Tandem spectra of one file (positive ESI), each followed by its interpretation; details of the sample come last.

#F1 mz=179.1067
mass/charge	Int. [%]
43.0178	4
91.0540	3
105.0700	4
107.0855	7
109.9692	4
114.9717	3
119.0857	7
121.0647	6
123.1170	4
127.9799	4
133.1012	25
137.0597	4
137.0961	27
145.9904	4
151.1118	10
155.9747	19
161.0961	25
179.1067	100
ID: The ion is C11H15O2+. Estimated probability 1.00. Eluted at 365 s.
Annotated peaks: 43.0178: C2H3O+ (loss of C9H12O); 91.0540: C7H7+ (loss of C4H8O2); 105.0700: C8H9+ (loss of C3H6O2); 107.0855: C8H11+ (loss of C3H4O2); 119.0857: C9H11+ (loss of C2H4O2); 121.0647: C8H9O+ (loss of C3H6O); 123.1170: C9H15+ (loss of C2O2); 133.1012: C10H13+ (loss of CH2O2); 137.0597: C8H9O2+ (loss of C3H6); 137.0961: C9H13O+ (loss of C2H2O); 151.1118: C10H15O+ (loss of CO); 161.0961: C11H13O+ (loss of H2O); 179.1067: C11H15O2+ precursor

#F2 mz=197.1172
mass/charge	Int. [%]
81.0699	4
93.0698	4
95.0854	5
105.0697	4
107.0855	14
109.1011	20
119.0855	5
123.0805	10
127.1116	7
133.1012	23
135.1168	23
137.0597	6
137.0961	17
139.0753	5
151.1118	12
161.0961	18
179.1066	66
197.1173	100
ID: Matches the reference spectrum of Loliolide. Formula C11H16O3, ion [M+H]+, structure C1(=O)C=C2C(C)(C)CC(O)CC2(C)O1. Compound class: Organoheterocyclic compounds > Benzofurans. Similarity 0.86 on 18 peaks. Eluted at 371 s.
Annotated peaks: 81.0699: C6H9+ (loss of C5H8O3); 93.0698: C7H9+ (loss of C4H8O3); 95.0854: C7H11+ (loss of C4H6O3); 105.0697: C8H9+ (loss of C3H8O3); 107.0855: C8H11+ (loss of C3H6O3); 109.1011: C8H13+ (loss of C3H4O3); 119.0855: C9H11+ (loss of C2H6O3); 123.0805: C8H11O+ (loss of C3H6O2); 133.1012: C10H13+ (loss of CH2O2 + H2O); 135.1168: C10H15+ (loss of CH2O3); 137.0597: C8H9O2+ (loss of C3H8O); 137.0961: C9H13O+ (loss of C2H4O2); 151.1118: C10H15O+ (loss of CH2O2); 161.0961: C11H13O+ (loss of 2 H2O); 179.1066: C11H15O2+ (loss of H2O); 197.1173: C11H17O3+ precursor

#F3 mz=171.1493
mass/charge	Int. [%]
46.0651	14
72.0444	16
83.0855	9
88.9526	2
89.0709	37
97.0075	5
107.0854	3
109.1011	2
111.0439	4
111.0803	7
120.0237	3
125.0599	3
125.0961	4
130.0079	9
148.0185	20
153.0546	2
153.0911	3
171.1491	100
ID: Likely formula C9H18N2O ([M+H]+, ion C9H19N2O+). Estimated probability 0.97. Eluted at 371 s.
Annotated peaks: 46.0651: C2H8N+ (loss of C7H11NO); 72.0444: C3H6NO+ (loss of C6H13N); 83.0855: C6H11+ (loss of C3H8N2O); 89.0709: C3H9N2O+ (loss of C6H10); 107.0854: C8H11+ (loss of CH8N2O); 109.1011: C8H13+ (loss of CH6N2O); 111.0803: C7H11O+ (loss of C2H8N2); 125.0961: C8H13O+ (loss of CH6N2); 171.1491: C9H19N2O+ precursor
Candidates for C9H18N2O [M+H]+, with the chance of each: 3-Cyclohexyl-1,1-dimethylurea, CN(C)C(=O)NC1CCCCC1, p=0.44; not listed, p=0.56

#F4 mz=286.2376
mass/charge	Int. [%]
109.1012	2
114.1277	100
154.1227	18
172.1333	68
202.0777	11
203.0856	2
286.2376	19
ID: Likely formula C16H31NO3 ([M+H]+, ion C16H32NO3+). Estimated probability 0.72. Eluted at 362 s.
Annotated peaks: 114.1277: C7H16N+ (loss of C9H16O3); 154.1227: C9H16NO+ (loss of C7H16O2); 172.1333: C9H18NO2+ (loss of C7H14O); 286.2376: C16H32NO3+ precursor

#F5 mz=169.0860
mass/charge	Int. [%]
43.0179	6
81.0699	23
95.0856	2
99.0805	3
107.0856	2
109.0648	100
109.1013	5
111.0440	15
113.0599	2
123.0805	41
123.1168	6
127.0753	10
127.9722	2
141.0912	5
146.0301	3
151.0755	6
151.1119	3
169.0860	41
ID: The ion is C9H13O3+. Estimated probability 1.00. Eluted at 366 s.
Annotated peaks: 43.0179: C2H3O+ (loss of C7H10O2); 81.0699: C6H9+ (loss of C3H4O3); 109.0648: C7H9O+ (loss of C2H4O2); 111.0440: C6H7O2+ (loss of C3H6O); 123.0805: C8H11O+ (loss of CH2O2); 127.0753: C7H11O2+ (loss of C2H2O); 141.0912: C8H13O2+ (loss of CO); 151.0755: C9H11O2+ (loss of H2O); 169.0860: C9H13O3+ precursor

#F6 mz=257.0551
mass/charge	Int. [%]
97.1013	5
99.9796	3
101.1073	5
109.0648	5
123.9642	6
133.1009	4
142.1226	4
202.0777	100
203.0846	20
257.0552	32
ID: Unknown. Eluted at 360 s.

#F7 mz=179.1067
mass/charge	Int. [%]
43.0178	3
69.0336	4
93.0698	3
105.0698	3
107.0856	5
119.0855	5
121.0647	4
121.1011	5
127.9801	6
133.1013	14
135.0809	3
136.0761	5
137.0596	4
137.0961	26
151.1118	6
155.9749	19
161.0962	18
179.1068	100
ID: The ion is C11H15O2+. Estimated probability 1.00. Eluted at 359 s.
Annotated peaks: 43.0178: C2H3O+ (loss of C9H12O); 69.0336: C4H5O+ (loss of C7H10O); 93.0698: C7H9+ (loss of C4H6O2); 105.0698: C8H9+ (loss of C3H6O2); 107.0856: C8H11+ (loss of C3H4O2); 119.0855: C9H11+ (loss of C2H4O2); 121.0647: C8H9O+ (loss of C3H6O); 121.1011: C9H13+ (loss of C2H2O2); 133.1013: C10H13+ (loss of CH2O2); 135.0809: C9H11O+ (loss of C2H4O); 137.0596: C8H9O2+ (loss of C3H6); 137.0961: C9H13O+ (loss of C2H2O); 151.1118: C10H15O+ (loss of CO); 161.0962: C11H13O+ (loss of H2O); 179.1068: C11H15O2+ precursor

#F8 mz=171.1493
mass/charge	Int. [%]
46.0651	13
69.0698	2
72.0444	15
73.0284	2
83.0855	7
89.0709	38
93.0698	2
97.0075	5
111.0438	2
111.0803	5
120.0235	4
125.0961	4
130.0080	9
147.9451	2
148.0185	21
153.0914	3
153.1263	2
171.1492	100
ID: Likely formula C9H18N2O ([M+H]+, ion C9H19N2O+). Estimated probability 0.96. Eluted at 364 s.
Annotated peaks: 46.0651: C2H8N+ (loss of C7H11NO); 69.0698: C5H9+ (loss of C4H10N2O); 72.0444: C3H6NO+ (loss of C6H13N); 83.0855: C6H11+ (loss of C3H8N2O); 89.0709: C3H9N2O+ (loss of C6H10); 93.0698: C7H9+ (loss of C2H10N2O); 111.0803: C7H11O+ (loss of C2H8N2); 125.0961: C8H13O+ (loss of CH6N2); 171.1492: C9H19N2O+ precursor
Candidates for C9H18N2O [M+H]+, with the chance of each: 3-Cyclohexyl-1,1-dimethylurea, CN(C)C(=O)NC1CCCCC1, p=0.44; not listed, p=0.56

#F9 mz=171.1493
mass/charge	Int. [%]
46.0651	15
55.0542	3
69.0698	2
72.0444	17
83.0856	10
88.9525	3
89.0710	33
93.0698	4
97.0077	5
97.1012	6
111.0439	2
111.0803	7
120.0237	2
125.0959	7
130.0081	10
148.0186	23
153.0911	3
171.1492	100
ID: Likely formula C9H18N2O ([M+H]+, ion C9H19N2O+). Estimated probability 0.96. Eluted at 358 s.
Annotated peaks: 46.0651: C2H8N+ (loss of C7H11NO); 55.0542: C4H7+ (loss of C5H12N2O); 69.0698: C5H9+ (loss of C4H10N2O); 72.0444: C3H6NO+ (loss of C6H13N); 83.0856: C6H11+ (loss of C3H8N2O); 89.0710: C3H9N2O+ (loss of C6H10); 93.0698: C7H9+ (loss of C2H10N2O); 97.1012: C7H13+ (loss of C2H6N2O); 111.0803: C7H11O+ (loss of C2H8N2); 125.0959: C8H13O+ (loss of CH6N2); 171.1492: C9H19N2O+ precursor
Candidates for C9H18N2O [M+H]+, with the chance of each: 3-Cyclohexyl-1,1-dimethylurea, CN(C)C(=O)NC1CCCCC1, p=0.44; not listed, p=0.56

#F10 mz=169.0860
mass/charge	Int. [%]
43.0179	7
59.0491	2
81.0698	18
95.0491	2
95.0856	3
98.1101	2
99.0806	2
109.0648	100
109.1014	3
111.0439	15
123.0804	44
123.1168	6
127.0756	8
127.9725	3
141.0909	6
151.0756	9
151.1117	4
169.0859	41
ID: The ion is C9H13O3+. Estimated probability 1.00. Eluted at 360 s.
Annotated peaks: 43.0179: C2H3O+ (loss of C7H10O2); 81.0698: C6H9+ (loss of C3H4O3); 109.0648: C7H9O+ (loss of C2H4O2); 111.0439: C6H7O2+ (loss of C3H6O); 123.0804: C8H11O+ (loss of CH2O2); 127.0756: C7H11O2+ (loss of C2H2O); 141.0909: C8H13O2+ (loss of CO); 151.0756: C9H11O2+ (loss of H2O); 169.0859: C9H13O3+ precursor

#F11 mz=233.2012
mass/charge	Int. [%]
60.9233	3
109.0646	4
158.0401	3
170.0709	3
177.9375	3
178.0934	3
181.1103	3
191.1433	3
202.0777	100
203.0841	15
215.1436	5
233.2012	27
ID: Unknown. Eluted at 370 s.

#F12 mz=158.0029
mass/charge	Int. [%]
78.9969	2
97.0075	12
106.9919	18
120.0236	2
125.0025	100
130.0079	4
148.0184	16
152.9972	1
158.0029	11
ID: No annotation. Eluted at 361 s.

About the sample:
Listed for the study as a whole: Synechococcus, environmental samples
MS platform: Orbitrap Exploris 480
Method: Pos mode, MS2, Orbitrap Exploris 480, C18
Material: algal extract only
Study: DOM Interlab Ring Trial LCMS - Lab 26
